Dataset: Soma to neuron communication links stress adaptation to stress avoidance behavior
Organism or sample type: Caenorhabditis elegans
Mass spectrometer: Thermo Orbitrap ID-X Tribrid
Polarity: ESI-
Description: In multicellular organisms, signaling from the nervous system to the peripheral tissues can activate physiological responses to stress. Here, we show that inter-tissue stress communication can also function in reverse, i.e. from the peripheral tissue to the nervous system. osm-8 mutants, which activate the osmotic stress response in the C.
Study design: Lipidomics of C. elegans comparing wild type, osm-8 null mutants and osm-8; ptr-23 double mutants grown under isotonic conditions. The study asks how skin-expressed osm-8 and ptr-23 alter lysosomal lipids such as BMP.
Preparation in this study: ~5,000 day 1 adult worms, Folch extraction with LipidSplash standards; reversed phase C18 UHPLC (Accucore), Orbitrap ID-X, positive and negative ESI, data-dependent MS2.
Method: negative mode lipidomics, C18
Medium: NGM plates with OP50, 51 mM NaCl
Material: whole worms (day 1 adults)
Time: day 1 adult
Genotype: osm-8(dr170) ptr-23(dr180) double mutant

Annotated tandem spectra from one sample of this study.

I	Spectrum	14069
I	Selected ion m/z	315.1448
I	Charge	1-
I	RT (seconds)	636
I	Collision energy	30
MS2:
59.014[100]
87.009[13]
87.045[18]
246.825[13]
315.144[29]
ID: The ion is C15H23O7-.
Peaks:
- 59.014 C2H3O2-
- 87.009 C3H3O3-
- 87.045 C4H7O2-
- 315.144 C15H23O7- (precursor)

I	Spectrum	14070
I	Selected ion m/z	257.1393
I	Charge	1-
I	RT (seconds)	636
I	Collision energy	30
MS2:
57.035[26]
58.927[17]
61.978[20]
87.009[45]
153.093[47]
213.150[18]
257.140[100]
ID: The ion is C13H21O5-.
Peaks:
- 57.035 C3H5O-
- 87.009 C3H3O3- (loss of C10H18O2)
- 153.093 C9H13O2- (loss of C4H8O3)
- 213.150 C12H21O3- (loss of CO2)
- 257.140 C13H21O5- (precursor)

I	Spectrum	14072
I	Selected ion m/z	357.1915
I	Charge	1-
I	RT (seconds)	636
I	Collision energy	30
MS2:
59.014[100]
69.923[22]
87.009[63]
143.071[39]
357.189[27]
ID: The ion is C18H29O7-.
Peaks:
- 59.014 C2H3O2-
- 87.009 C3H3O3-
- 143.071 C7H11O3-
- 357.189 C18H29O7- (precursor)

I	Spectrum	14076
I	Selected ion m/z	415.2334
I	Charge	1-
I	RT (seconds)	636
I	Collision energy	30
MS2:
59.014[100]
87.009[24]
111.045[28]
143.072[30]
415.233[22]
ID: The ion is C21H35O8-.
Peaks:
- 59.014 C2H3O2-
- 87.009 C3H3O3-
- 111.045 C6H7O2-
- 143.072 C7H11O3-
- 415.233 C21H35O8- (precursor)

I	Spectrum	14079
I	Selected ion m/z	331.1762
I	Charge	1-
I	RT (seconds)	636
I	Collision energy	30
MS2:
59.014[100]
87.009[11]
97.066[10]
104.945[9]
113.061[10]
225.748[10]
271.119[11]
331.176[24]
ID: The ion is C16H27O7-.
Peaks:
- 59.014 C2H3O2-
- 87.009 C3H3O3-
- 97.066 C6H9O-
- 113.061 C6H9O2-
- 271.119 C13H19O6- (loss of C3H8O)
- 331.176 C16H27O7- (precursor)

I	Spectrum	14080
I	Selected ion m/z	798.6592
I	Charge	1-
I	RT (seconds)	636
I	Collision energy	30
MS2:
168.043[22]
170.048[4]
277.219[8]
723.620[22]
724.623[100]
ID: Unassigned.

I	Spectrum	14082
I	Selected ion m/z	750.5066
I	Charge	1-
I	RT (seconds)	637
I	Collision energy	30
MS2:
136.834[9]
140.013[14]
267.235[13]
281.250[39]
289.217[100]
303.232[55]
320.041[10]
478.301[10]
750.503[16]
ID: Head-group and chain ions give phosphatidylethanolamine: PE 18:1_19:4, C42H74NO8P, [M-H]-. Chain lengths come from the fragments; sn-positions and double-bond positions are open.
Peaks:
- 140.013 C2H7NO4P-
- 289.217 C19H29O2-
- 303.232 C20H31O2-
- 750.503 C42H73NO8P- (precursor)

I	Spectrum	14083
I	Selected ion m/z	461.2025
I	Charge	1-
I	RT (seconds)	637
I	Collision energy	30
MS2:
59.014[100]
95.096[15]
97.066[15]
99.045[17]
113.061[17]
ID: The ion is C21H33O11-.
Peaks:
- 59.014 C2H3O2-
- 97.066 C6H9O-
- 99.045 C5H7O2-
- 113.061 C6H9O2-
